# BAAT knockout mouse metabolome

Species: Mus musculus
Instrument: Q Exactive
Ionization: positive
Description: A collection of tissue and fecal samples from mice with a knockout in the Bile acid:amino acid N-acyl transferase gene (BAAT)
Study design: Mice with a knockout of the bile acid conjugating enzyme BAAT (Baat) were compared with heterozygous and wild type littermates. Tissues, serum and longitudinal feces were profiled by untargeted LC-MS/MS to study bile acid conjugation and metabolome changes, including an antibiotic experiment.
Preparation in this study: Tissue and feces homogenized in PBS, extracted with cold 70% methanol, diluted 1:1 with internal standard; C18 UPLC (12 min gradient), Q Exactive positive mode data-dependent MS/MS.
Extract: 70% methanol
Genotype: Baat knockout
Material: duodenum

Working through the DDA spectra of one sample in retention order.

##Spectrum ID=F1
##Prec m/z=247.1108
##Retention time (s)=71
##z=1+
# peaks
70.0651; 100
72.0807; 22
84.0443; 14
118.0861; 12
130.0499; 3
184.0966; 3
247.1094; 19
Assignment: Composition C10H19N2O3S+; not identified further. Likely class: Carboxylic acids and derivatives.
Assigned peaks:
  70.0651 = C4H8N+ (loss of C6H11NO3S)
  72.0807 = C4H10N+ (loss of C6H9NO3S)
  84.0443 = C4H6NO+ (loss of C6H13NO2S)
  118.0861 = C5H12NO2+ (loss of C5H7NOS)
  247.1094 = precursor

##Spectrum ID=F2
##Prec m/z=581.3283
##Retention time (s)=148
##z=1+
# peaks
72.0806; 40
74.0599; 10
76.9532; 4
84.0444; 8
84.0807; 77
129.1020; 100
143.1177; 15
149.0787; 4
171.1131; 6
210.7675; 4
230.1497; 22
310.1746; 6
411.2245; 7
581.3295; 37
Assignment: C27H45N6O8+; most likely C27H44N6O8 as [M+H]+. No structure assigned. Likely class: Carboxylic acids and derivatives.
Assigned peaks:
  72.0806 = C4H10N+
  74.0599 = C3H8NO+
  84.0444 = C4H6NO+
  84.0807 = C5H10N+
  129.1020 = C6H13N2O+
  143.1177 = C7H15N2O+
  171.1131 = C8H15N2O2+
  230.1497 = C10H20N3O3+
  581.3295 = precursor
Possible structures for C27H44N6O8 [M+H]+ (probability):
  17% CC(N)C(=O)NC(C(=O)NC(C(=O)NC(CCCCN)C(=O)NC(Cc1ccc(O)cc1)C(=O)O)C(C)O)C(C)C (in silico)
  83% something else

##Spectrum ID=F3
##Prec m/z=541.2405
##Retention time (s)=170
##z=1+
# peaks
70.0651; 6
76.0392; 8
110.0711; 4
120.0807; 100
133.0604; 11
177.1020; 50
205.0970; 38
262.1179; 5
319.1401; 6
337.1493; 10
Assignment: C26H33N6O7+; most likely C26H32N6O7 as [M+H]+. No structure assigned. Likely class: Polypeptides.
Assigned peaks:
  70.0651 = C4H8N+
  76.0392 = C2H6NO2+
  120.0807 = C8H10N+
  133.0604 = C4H9N2O3+
  177.1020 = C10H13N2O+
  205.0970 = C11H13N2O2+
  262.1179 = C13H16N3O3+
  319.1401 = C15H19N4O4+
  337.1493 = C15H21N4O5+
Possible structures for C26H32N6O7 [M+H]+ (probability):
  16% NCC(=O)NC(Cc1ccccc1)C(=O)NCC(=O)NC(Cc1ccccc1)C(=O)NCC(=O)NCC(=O)O (in silico)
  3% NC(Cc1ccccc1)C(=O)NCC(=O)NCC(=O)NC(Cc1ccccc1)C(=O)NCC(=O)NCC(=O)O (in silico)
  3% NCC(=O)NC(Cc1ccccc1)C(=O)NCC(=O)NCC(=O)NC(Cc1ccccc1)C(=O)NCC(=O)O (in silico)
  78% something else

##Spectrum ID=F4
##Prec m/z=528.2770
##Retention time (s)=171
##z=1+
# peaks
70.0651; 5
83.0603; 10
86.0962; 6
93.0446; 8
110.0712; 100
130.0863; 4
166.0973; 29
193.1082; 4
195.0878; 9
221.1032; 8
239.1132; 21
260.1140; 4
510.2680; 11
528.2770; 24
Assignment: C22H38N7O8+; most likely C22H37N7O8 as [M+H]+. No structure assigned.
Assigned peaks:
  70.0651 = C4H8N+
  83.0603 = C4H7N2+
  86.0962 = C5H12N+
  93.0446 = C5H5N2+
  110.0712 = C5H8N3+
  130.0863 = C6H12NO2+
  166.0973 = C8H12N3O+
  193.1082 = C9H13N4O+
  195.0878 = C8H11N4O2+
  221.1032 = C10H13N4O2+
  239.1132 = C10H15N4O3+
  510.2680 = C22H36N7O7+ (loss of H2O)
  528.2770 = precursor

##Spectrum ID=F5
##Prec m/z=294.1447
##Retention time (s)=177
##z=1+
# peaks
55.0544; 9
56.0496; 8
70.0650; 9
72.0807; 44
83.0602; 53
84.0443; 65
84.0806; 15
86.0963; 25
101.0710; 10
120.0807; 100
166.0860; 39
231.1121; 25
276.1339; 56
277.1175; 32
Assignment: Composition C14H20N3O4+; not identified further.
Assigned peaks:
  55.0544 = C4H7+
  56.0496 = C3H6N+
  70.0650 = C4H8N+
  72.0807 = C4H10N+
  83.0602 = C4H7N2+
  84.0443 = C4H6NO+
  84.0806 = C5H10N+
  86.0963 = C5H12N+
  101.0710 = C4H9N2O+ (loss of C10H11NO3)
  120.0807 = C8H10N+ (loss of C6H10N2O4)
  166.0860 = C9H12NO2+ (loss of C5H8N2O2)
  231.1121 = C13H15N2O2+ (loss of CH5NO2)
  276.1339 = C14H18N3O3+ (loss of H2O)
  277.1175 = C14H17N2O4+ (loss of NH3)

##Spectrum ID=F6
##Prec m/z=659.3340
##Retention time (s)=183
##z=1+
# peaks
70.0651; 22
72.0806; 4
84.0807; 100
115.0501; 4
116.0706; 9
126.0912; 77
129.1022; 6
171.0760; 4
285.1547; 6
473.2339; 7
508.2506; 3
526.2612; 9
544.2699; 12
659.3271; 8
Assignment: C27H47N8O11+; most likely C27H46N8O11 as [M+H]+. No structure assigned. Likely class: Polypeptides.
Assigned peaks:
  70.0651 = C4H8N+
  84.0807 = C5H10N+
  116.0706 = C5H10NO2+
  126.0912 = C7H12NO+
  129.1022 = C6H13N2O+
  473.2339 = C19H33N6O8+ (loss of C8H14N2O3)
  526.2612 = C22H36N7O8+ (loss of C5H11NO3)
  544.2699 = C22H38N7O9+ (loss of C5H9NO2)
  659.3271 = precursor

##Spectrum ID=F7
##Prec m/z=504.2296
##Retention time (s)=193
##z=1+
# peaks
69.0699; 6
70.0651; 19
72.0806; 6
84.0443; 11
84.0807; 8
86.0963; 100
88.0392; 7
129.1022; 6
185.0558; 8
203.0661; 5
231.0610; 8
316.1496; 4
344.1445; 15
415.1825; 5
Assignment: C20H34N5O10+; most likely C20H33N5O10 as [M+H]+. No structure assigned.
Assigned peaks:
  69.0699 = C5H9+
  70.0651 = C4H8N+
  72.0806 = C4H10N+
  84.0443 = C4H6NO+
  84.0807 = C5H10N+
  86.0963 = C5H12N+
  88.0392 = C3H6NO2+
  129.1022 = C6H13N2O+
  185.0558 = C7H9N2O4+
  203.0661 = C7H11N2O5+
  231.0610 = C8H11N2O6+
  316.1496 = C13H22N3O6+ (loss of C7H12N2O4)
  344.1445 = C14H22N3O7+ (loss of C6H12N2O3)
  415.1825 = C17H27N4O8+ (loss of C3H7NO2)

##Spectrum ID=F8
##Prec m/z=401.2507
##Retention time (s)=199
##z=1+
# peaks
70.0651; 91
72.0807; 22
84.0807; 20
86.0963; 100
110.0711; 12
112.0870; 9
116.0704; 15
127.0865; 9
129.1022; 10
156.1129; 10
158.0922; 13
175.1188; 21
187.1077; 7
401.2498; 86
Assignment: Ion formula probably C17H33N6O5+.
Assigned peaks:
  70.0651 = C4H8N+
  72.0807 = C4H10N+
  84.0807 = C5H10N+
  86.0963 = C5H12N+
  110.0711 = C5H8N3+
  112.0870 = C5H10N3+
  116.0704 = C5H10NO2+
  127.0865 = C6H11N2O+
  129.1022 = C6H13N2O+
  156.1129 = C7H14N3O+
  158.0922 = C6H12N3O2+
  175.1188 = C6H15N4O2+
  187.1077 = C8H15N2O3+
  401.2498 = precursor

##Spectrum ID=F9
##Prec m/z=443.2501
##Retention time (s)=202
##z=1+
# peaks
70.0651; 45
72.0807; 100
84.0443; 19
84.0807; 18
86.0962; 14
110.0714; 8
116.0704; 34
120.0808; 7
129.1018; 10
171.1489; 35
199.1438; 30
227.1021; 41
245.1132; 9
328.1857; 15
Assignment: C20H35N4O7+; most likely C20H34N4O7 as [M+H]+. No structure assigned. Likely class: Carboxylic acids and derivatives.
Assigned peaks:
  70.0651 = C4H8N+
  72.0807 = C4H10N+
  84.0443 = C4H6NO+
  84.0807 = C5H10N+
  86.0962 = C5H12N+
  110.0714 = C5H8N3+
  116.0704 = C5H10NO2+
  120.0808 = C8H10N+
  129.1018 = C6H13N2O+
  171.1489 = C9H19N2O+
  199.1438 = C10H19N2O2+
  227.1021 = C10H15N2O4+
  245.1132 = C10H17N2O5+ (loss of C10H18N2O2)
  328.1857 = C15H26N3O5+ (loss of C5H9NO2)
Possible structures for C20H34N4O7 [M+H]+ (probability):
  18% CC(C)C(N)C(=O)NC(C(=O)NC(CCC(=O)O)C(=O)N1CCCC1C(=O)O)C(C)C (in silico)
  82% something else

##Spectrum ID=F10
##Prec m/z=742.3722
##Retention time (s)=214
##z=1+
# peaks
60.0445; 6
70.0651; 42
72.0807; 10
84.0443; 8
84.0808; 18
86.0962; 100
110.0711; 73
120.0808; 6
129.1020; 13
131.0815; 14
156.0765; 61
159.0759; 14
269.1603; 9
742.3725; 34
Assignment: Composition C31H52N9O12+; not identified further. Likely class: Polypeptides.
Assigned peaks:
  60.0445 = C2H6NO+
  70.0651 = C4H8N+
  72.0807 = C4H10N+
  84.0443 = C4H6NO+
  84.0808 = C5H10N+
  86.0962 = C5H12N+
  110.0711 = C5H8N3+
  120.0808 = C8H10N+
  129.1020 = C6H13N2O+
  131.0815 = C5H11N2O2+
  156.0765 = C6H10N3O2+
  159.0759 = C6H11N2O3+
  269.1603 = C12H21N4O3+
  742.3725 = precursor

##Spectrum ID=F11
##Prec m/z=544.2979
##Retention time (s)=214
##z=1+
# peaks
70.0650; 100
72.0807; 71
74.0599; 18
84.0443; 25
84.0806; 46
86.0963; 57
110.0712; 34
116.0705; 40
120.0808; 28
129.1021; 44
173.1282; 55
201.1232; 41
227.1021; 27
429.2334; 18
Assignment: C24H42N5O9+; most likely C24H41N5O9 as [M+H]+. No structure assigned.
Assigned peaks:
  70.0650 = C4H8N+
  72.0807 = C4H10N+
  74.0599 = C3H8NO+
  84.0443 = C4H6NO+
  84.0806 = C5H10N+
  86.0963 = C5H12N+
  110.0712 = C5H8N3+
  116.0705 = C5H10NO2+
  120.0808 = C8H10N+
  129.1021 = C6H13N2O+
  173.1282 = C8H17N2O2+
  201.1232 = C9H17N2O3+
  227.1021 = C10H15N2O4+
  429.2334 = C19H33N4O7+ (loss of C5H9NO2)

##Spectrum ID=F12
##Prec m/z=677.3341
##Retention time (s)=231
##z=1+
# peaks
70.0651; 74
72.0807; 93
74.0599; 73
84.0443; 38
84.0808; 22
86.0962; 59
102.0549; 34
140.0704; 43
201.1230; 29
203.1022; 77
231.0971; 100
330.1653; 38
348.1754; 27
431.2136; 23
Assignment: C28H49N6O13+; most likely C28H48N6O13 as [M+H]+. No structure assigned. Likely class: Carboxylic acids and derivatives.
Assigned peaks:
  70.0651 = C4H8N+
  72.0807 = C4H10N+
  74.0599 = C3H8NO+
  84.0443 = C4H6NO+
  84.0808 = C5H10N+
  86.0962 = C5H12N+
  102.0549 = C4H8NO2+
  140.0704 = C7H10NO2+
  201.1230 = C9H17N2O3+
  203.1022 = C8H15N2O4+
  231.0971 = C9H15N2O5+
  330.1653 = C14H24N3O6+
  431.2136 = C18H31N4O8+
Possible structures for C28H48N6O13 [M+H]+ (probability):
  14% CC(C)CC(NC(=O)C(CC(=O)O)NC(=O)C(NC(=O)C(NC(=O)C(CCC(=O)O)NC(=O)C(N)C(C)O)C(C)C)C(C)O)C(=O)O (in silico)
  86% something else

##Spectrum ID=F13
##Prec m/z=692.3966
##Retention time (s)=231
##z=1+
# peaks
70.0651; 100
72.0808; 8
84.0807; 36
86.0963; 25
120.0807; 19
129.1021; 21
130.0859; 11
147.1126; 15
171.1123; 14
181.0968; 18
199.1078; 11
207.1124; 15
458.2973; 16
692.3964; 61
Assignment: C33H54N7O9+; most likely C33H53N7O9 as [M+H]+. No structure assigned.
Assigned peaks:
  70.0651 = C4H8N+
  72.0808 = C4H10N+
  84.0807 = C5H10N+
  86.0963 = C5H12N+
  120.0807 = C8H10N+
  129.1021 = C6H13N2O+
  130.0859 = C6H12NO2+
  147.1126 = C6H15N2O2+
  171.1123 = C8H15N2O2+
  181.0968 = C9H13N2O2+
  199.1078 = C9H15N2O3+
  207.1124 = C11H15N2O2+
  458.2973 = C21H40N5O6+
  692.3964 = precursor
Possible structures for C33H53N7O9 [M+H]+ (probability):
  11% CC(C)CC(NC(=O)C(NC(=O)C1CCCN1C(=O)C(Cc1ccccc1)NC(=O)C(N)CO)C(C)O)C(=O)NC(CCCCN)C(=O)O (in silico)
  89% something else

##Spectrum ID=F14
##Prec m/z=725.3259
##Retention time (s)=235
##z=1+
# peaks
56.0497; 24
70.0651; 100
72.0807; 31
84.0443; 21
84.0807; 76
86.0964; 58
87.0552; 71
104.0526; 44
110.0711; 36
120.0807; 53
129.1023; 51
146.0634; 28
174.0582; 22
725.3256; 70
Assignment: C31H49N8O10S+; most likely C31H48N8O10S as [M+H]+. No structure assigned.
Assigned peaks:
  56.0497 = C3H6N+
  70.0651 = C4H8N+
  72.0807 = C4H10N+
  84.0443 = C4H6NO+
  84.0807 = C5H10N+
  86.0964 = C5H12N+
  87.0552 = C3H7N2O+
  104.0526 = C4H10NS+
  110.0711 = C5H8N3+
  120.0807 = C8H10N+
  129.1023 = C6H13N2O+
  146.0634 = C6H12NOS+
  174.0582 = C7H12NO2S+
  725.3256 = precursor
Possible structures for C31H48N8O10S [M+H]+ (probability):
  20% CSCCC(NC(C)=O)C(=O)NC(CC(N)=O)C(=O)NC(Cc1ccccc1)C(=O)NC(CO)C(=O)NCC(=O)NC(CCCCN)C(=O)O (in silico)
  80% something else

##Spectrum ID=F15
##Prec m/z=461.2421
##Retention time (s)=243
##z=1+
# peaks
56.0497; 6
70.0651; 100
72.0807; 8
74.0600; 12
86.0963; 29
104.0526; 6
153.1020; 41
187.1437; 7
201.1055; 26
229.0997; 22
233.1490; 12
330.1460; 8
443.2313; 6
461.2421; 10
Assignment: C20H37N4O6S+; most likely C20H36N4O6S as [M+H]+. No structure assigned.
Assigned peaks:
  56.0497 = C3H6N+
  70.0651 = C4H8N+
  72.0807 = C4H10N+
  74.0600 = C3H8NO+
  86.0963 = C5H12N+
  104.0526 = C4H10NS+
  153.1020 = C8H13N2O+
  187.1437 = C9H19N2O2+
  201.1055 = C9H17N2OS+
  229.0997 = C10H17N2O2S+
  233.1490 = C10H21N2O4+
  443.2313 = C20H35N4O5S+ (loss of H2O)
  461.2421 = precursor
Possible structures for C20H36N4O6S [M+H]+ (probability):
  10% CCC(C)C(NC(=O)C(NC(=O)C(CCSC)NC(=O)C1CCCN1)C(C)O)C(=O)O (in silico)
  9% CSCCC(NC(=O)C1CCCN1)C(=O)NC(C(=O)NC(CC(C)C)C(=O)O)C(C)O (in silico)
  81% something else

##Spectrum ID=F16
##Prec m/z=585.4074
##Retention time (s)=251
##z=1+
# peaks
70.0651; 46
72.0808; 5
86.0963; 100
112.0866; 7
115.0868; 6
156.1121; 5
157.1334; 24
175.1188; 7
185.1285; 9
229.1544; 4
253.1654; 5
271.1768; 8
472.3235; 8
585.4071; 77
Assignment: C27H53N8O6+; most likely C27H52N8O6 as [M+H]+. No structure assigned.
Assigned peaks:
  70.0651 = C4H8N+
  72.0808 = C4H10N+
  86.0963 = C5H12N+
  112.0866 = C5H10N3+
  115.0868 = C5H11N2O+
  156.1121 = C7H14N3O+
  157.1334 = C8H17N2O+
  175.1188 = C6H15N4O2+
  185.1285 = C9H17N2O2+
  253.1654 = C12H21N4O2+
  271.1768 = C12H23N4O3+
  472.3235 = C21H42N7O5+ (loss of C6H11NO)
  585.4071 = precursor

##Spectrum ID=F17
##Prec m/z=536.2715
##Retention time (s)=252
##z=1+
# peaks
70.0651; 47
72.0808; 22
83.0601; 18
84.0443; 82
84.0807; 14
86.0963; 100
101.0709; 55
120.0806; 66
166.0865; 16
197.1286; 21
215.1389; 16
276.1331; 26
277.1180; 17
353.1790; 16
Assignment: C25H38N5O8+; most likely C25H37N5O8 as [M+H]+. No structure assigned.
Assigned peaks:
  70.0651 = C4H8N+
  72.0808 = C4H10N+
  83.0601 = C4H7N2+
  84.0443 = C4H6NO+
  84.0807 = C5H10N+
  86.0963 = C5H12N+
  101.0709 = C4H9N2O+
  120.0806 = C8H10N+
  166.0865 = C9H12NO2+
  197.1286 = C10H17N2O2+
  215.1389 = C10H19N2O3+
  276.1331 = C14H18N3O3+
  277.1180 = C14H17N2O4+
Possible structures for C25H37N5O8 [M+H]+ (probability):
  15% CC(C)CC(NC(=O)C(N)CCC(=O)O)C(=O)NC(CCC(N)=O)C(=O)NC(Cc1ccccc1)C(=O)O (in silico)
  85% something else

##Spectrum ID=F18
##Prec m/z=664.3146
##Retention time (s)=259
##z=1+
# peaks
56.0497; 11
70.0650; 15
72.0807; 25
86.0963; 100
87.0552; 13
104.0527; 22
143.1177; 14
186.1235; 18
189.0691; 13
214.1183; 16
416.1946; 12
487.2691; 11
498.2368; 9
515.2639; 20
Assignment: C27H50N7O8S2+; most likely C27H49N7O8S2 as [M+H]+. No structure assigned.
Assigned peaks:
  56.0497 = C3H6N+
  70.0650 = C4H8N+
  72.0807 = C4H10N+
  86.0963 = C5H12N+
  87.0552 = C3H7N2O+
  104.0527 = C4H10NS+
  143.1177 = C7H15N2O+
  186.1235 = C8H16N3O2+
  214.1183 = C9H16N3O3+
  416.1946 = C17H30N5O5S+
  487.2691 = C21H39N6O5S+ (loss of C6H11NO3S)
  515.2639 = C22H39N6O6S+ (loss of C5H11NO2S)
Possible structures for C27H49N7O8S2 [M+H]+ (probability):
  12% CCC(C)C(NC(=O)CNC(=O)C(N)CCSC)C(=O)NC(CC(N)=O)C(=O)NC(C(=O)NC(CCSC)C(=O)O)C(C)C (in silico)
  88% something else

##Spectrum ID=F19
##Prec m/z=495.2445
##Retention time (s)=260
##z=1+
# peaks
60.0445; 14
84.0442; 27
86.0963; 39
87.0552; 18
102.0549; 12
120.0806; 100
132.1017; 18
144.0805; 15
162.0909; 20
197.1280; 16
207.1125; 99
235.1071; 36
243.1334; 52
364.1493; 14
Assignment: C23H35N4O8+; most likely C23H34N4O8 as [M+H]+. No structure assigned. Likely class: Polypeptides.
Assigned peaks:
  60.0445 = C2H6NO+
  84.0442 = C4H6NO+
  86.0963 = C5H12N+
  87.0552 = C3H7N2O+
  102.0549 = C4H8NO2+
  120.0806 = C8H10N+
  132.1017 = C6H14NO2+
  144.0805 = C10H10N+
  162.0909 = C10H12NO+
  197.1280 = C10H17N2O2+
  207.1125 = C11H15N2O2+
  235.1071 = C12H15N2O3+
  243.1334 = C11H19N2O4+
  364.1493 = C17H22N3O6+ (loss of C6H13NO2)
Possible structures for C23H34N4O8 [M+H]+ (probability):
  12% CC(C)CC(NC(=O)C(CCC(=O)O)NC(=O)C(Cc1ccccc1)NC(=O)C(N)CO)C(=O)O (in silico)
  5% CCC(C)C(NC(=O)C(CCC(=O)O)NC(=O)C(Cc1ccccc1)NC(=O)C(N)CO)C(=O)O (in silico)
  83% something else

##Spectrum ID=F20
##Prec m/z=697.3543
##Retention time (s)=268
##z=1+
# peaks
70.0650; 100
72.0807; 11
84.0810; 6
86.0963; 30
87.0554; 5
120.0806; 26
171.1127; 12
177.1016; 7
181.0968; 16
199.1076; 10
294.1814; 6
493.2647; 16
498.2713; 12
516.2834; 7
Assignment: C35H49N6O9+; most likely C35H48N6O9 as [M+H]+. No structure assigned.
Assigned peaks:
  70.0650 = C4H8N+
  72.0807 = C4H10N+
  84.0810 = C5H10N+
  86.0963 = C5H12N+
  87.0554 = C3H7N2O+
  120.0806 = C8H10N+
  171.1127 = C8H15N2O2+
  177.1016 = C10H13N2O+
  181.0968 = C9H13N2O2+
  199.1076 = C9H15N2O3+
  294.1814 = C15H24N3O3+
  493.2647 = C24H37N4O7+
  498.2713 = C26H36N5O5+ (loss of C9H13NO4)
Possible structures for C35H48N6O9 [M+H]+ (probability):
  19% CCC(C)C(NC(=O)C(NC(=O)C1CCCN1C(=O)C(Cc1ccccc1)NC(=O)CN)C(C)O)C(=O)NC(Cc1ccc(O)cc1)C(=O)O (in silico)
  81% something else

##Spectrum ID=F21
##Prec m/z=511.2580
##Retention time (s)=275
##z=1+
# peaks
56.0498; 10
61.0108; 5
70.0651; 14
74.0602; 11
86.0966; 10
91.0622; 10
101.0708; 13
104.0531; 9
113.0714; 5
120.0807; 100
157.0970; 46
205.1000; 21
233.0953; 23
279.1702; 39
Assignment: C24H39N4O6S+; most likely C24H38N4O6S as [M+H]+. No structure assigned. Likely class: Polypeptides.
Assigned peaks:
  56.0498 = C3H6N+
  61.0108 = C2H5S+
  70.0651 = C4H8N+
  74.0602 = C3H8NO+
  86.0966 = C5H12N+
  101.0708 = C4H9N2O+
  104.0531 = C4H10NS+
  113.0714 = C5H9N2O+
  120.0807 = C8H10N+
  157.0970 = C7H13N2O2+
  279.1702 = C15H23N2O3+

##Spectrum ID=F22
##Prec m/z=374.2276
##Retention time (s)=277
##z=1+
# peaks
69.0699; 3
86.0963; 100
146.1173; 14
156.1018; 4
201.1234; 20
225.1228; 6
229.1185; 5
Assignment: C17H32N3O6+; most likely C17H31N3O6 as [M+H]+. No structure assigned. Likely class: Polypeptides.
Assigned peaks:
  86.0963 = C5H12N+
  146.1173 = C7H16NO2+
  201.1234 = C9H17N2O3+ (loss of C8H15NO3)
  225.1228 = C11H17N2O3+ (loss of C6H15NO3)
  229.1185 = C10H17N2O4+ (loss of C7H15NO2)

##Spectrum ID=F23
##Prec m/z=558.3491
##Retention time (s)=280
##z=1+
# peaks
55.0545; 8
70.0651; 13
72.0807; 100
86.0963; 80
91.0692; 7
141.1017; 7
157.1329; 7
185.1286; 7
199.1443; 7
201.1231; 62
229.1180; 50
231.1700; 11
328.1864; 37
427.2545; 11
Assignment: C26H48N5O8+; most likely C26H47N5O8 as [M+H]+. No structure assigned.
Assigned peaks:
  55.0545 = C4H7+
  70.0651 = C4H8N+
  72.0807 = C4H10N+
  86.0963 = C5H12N+
  141.1017 = C7H13N2O+
  157.1329 = C8H17N2O+
  185.1286 = C9H17N2O2+
  199.1443 = C10H19N2O2+
  201.1231 = C9H17N2O3+
  229.1180 = C10H17N2O4+
  231.1700 = C11H23N2O3+
  328.1864 = C15H26N3O5+
  427.2545 = C20H35N4O6+ (loss of C6H13NO2)

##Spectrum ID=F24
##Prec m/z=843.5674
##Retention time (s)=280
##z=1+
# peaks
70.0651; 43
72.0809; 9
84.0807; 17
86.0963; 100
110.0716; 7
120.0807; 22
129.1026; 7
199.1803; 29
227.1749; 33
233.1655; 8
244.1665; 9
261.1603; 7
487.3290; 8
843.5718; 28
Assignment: C44H75N8O8+; most likely C44H74N8O8 as [M+H]+. No structure assigned.
Assigned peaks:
  70.0651 = C4H8N+
  72.0809 = C4H10N+
  84.0807 = C5H10N+
  86.0963 = C5H12N+
  110.0716 = C5H8N3+
  120.0807 = C8H10N+
  129.1026 = C6H13N2O+
  199.1803 = C11H23N2O+
  227.1749 = C12H23N2O2+
  233.1655 = C14H21N2O+
  261.1603 = C15H21N2O2+
  843.5718 = precursor

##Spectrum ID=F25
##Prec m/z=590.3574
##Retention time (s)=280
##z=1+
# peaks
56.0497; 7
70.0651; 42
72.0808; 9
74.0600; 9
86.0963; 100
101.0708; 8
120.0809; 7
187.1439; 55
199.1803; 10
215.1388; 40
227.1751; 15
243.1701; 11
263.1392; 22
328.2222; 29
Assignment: C27H52N5O7S+; most likely C27H51N5O7S as [M+H]+. No structure assigned. Likely class: Carboxylic acids and derivatives.
Assigned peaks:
  56.0497 = C3H6N+
  70.0651 = C4H8N+
  72.0808 = C4H10N+
  74.0600 = C3H8NO+
  86.0963 = C5H12N+
  101.0708 = C4H9N2O+
  120.0809 = C8H10N+
  187.1439 = C9H19N2O2+
  199.1803 = C11H23N2O+
  215.1388 = C10H19N2O3+
  227.1751 = C12H23N2O2+
  243.1701 = C12H23N2O3+
  263.1392 = C14H19N2O3+
  328.2222 = C16H30N3O4+

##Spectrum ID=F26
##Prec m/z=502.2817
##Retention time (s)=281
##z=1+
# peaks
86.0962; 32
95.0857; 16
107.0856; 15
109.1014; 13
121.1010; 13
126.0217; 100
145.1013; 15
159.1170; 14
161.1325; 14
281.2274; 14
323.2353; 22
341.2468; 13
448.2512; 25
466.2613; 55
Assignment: C25H44NO7S+; most likely C25H43NO7S as [M+H]+. No structure assigned. Likely class: Steroids and steroid derivatives.
Assigned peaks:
  86.0962 = C5H12N+
  95.0857 = C7H11+
  107.0856 = C8H11+
  109.1014 = C8H13+
  121.1010 = C9H13+
  126.0217 = C2H8NO3S+
  145.1013 = C11H13+
  159.1170 = C12H15+
  161.1325 = C12H17+
  323.2353 = C23H31O+ (loss of C2H13NO6S)
  341.2468 = C23H33O2+ (loss of C2H11NO5S)
  448.2512 = C25H38NO4S+ (loss of 3 H2O)
  466.2613 = C25H40NO5S+ (loss of 2 H2O)
Possible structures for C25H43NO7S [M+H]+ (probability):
  12% CC(CC(=O)NCCS(=O)(=O)O)C1CCC2C3C(O)C(O)C4CC(O)CCC4(C)C3CCC12C (in silico)
  6% CC(CC(=O)NCCS(=O)(=O)O)C1CCC2C3C(O)CC4CC(O)CCC4(C)C3CC(O)C12C
  82% something else

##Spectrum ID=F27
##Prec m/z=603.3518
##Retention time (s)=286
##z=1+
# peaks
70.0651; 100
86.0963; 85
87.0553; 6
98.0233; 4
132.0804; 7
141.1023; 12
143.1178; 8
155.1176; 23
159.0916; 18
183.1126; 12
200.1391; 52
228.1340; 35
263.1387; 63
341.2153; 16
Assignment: C30H47N6O7+; most likely C30H46N6O7 as [M+H]+. No structure assigned.
Assigned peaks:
  70.0651 = C4H8N+
  86.0963 = C5H12N+
  87.0553 = C3H7N2O+
  98.0233 = C4H4NO2+
  132.0804 = C9H10N+
  141.1023 = C7H13N2O+
  143.1178 = C7H15N2O+
  155.1176 = C8H15N2O+
  159.0916 = C10H11N2+
  183.1126 = C9H15N2O2+
  200.1391 = C9H18N3O2+
  228.1340 = C10H18N3O3+
  263.1387 = C14H19N2O3+
Possible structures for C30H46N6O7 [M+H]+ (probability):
  11% CCC(C)C(NC(=O)C(N)CC(N)=O)C(=O)NC(C(=O)N1CCCC1C(=O)NC(Cc1ccccc1)C(=O)O)C(C)CC (in silico)
  89% something else

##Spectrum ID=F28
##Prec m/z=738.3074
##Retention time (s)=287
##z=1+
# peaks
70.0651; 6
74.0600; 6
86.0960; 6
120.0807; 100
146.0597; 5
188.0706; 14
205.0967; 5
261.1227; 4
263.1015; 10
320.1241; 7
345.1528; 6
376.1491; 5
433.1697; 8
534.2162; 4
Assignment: C35H44N7O11+; most likely C35H43N7O11 as [M+H]+. No structure assigned. Likely class: Polypeptides.
Assigned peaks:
  70.0651 = C4H8N+
  74.0600 = C3H8NO+
  86.0960 = C5H12N+
  120.0807 = C8H10N+
  146.0597 = C9H8NO+
  188.0706 = C11H10NO2+
  205.0967 = C11H13N2O2+
  263.1015 = C13H15N2O4+
  376.1491 = C18H22N3O6+

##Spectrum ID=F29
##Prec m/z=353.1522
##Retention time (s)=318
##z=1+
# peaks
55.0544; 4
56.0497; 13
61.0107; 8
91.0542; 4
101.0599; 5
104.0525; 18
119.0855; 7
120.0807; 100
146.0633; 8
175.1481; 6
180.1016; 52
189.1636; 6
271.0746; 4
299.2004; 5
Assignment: C17H25N2O4S+; most likely C17H24N2O4S as [M+H]+. No structure assigned. Likely class: Carboxylic acids and derivatives.
Assigned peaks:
  55.0544 = C4H7+
  56.0497 = C3H6N+
  61.0107 = C2H5S+
  91.0542 = C7H7+
  101.0599 = C5H9O2+
  104.0525 = C4H10NS+
  119.0855 = C9H11+
  120.0807 = C8H10N+
  146.0633 = C6H12NOS+
  175.1481 = C13H19+ (loss of C4H6N2O4S)
  180.1016 = C10H14NO2+ (loss of C7H11NO2S)
  189.1636 = C14H21+ (loss of C3H4N2O4S)
  271.0746 = C11H15N2O4S+ (loss of C6H10)
Possible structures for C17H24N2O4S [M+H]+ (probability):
  23% COC(=O)C(Cc1ccccc1)NC(=O)C(CCSC)NC(C)=O (in silico)
  77% something else

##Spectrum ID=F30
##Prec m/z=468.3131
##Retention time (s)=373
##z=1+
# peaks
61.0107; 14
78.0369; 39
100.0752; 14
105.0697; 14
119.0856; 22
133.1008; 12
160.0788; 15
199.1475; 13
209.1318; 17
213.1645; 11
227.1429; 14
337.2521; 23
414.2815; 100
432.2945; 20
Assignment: C26H46NO4S+; most likely C26H45NO4S as [M+H]+. No structure assigned. Likely class: Steroids and steroid derivatives.
Assigned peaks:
  61.0107 = C2H5S+
  78.0369 = C2H8NS+
  100.0752 = C5H10NO+
  105.0697 = C8H9+
  119.0856 = C9H11+
  133.1008 = C10H13+
  160.0788 = C7H14NOS+
  199.1475 = C15H19+
  209.1318 = C16H17+
  227.1429 = C16H19O+
  337.2521 = C24H33O+ (loss of C2H13NO3S)
  414.2815 = C26H40NOS+ (loss of 3 H2O)
Possible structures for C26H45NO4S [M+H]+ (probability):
  17% CC(CCC(=O)NCCS)C1CCC2C3C(O)CC4CC(O)CCC4(C)C3CC(O)C12C (in silico)
  83% something else

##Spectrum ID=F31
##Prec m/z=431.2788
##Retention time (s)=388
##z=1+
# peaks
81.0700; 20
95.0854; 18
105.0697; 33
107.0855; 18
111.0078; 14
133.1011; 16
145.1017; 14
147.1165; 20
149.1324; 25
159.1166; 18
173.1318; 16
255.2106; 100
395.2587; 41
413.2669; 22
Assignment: C26H39O5+; most likely C26H38O5 as [M+H]+. No structure assigned. Likely class: Steroids and steroid derivatives.
Assigned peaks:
  81.0700 = C6H9+
  95.0854 = C7H11+
  105.0697 = C8H9+
  107.0855 = C8H11+
  111.0078 = C5H3O3+
  133.1011 = C10H13+
  145.1017 = C11H13+
  147.1165 = C11H15+
  149.1324 = C11H17+
  159.1166 = C12H15+
  173.1318 = C13H17+
  255.2106 = C19H27+ (loss of C7H12O5)
  395.2587 = C26H35O3+ (loss of 2 H2O)
  413.2669 = C26H37O4+ (loss of H2O)

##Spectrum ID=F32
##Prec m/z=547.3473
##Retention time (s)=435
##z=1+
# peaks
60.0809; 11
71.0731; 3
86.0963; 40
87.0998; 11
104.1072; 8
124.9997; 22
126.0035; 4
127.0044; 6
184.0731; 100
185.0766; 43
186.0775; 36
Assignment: Level 4: C27H51N2O7P | [M+H]+.
Assigned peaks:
  60.0809 = C3H10N+
  86.0963 = C5H12N+
  104.1072 = C5H14NO+
  124.9997 = C2H6O4P+
  184.0731 = C5H15NO4P+
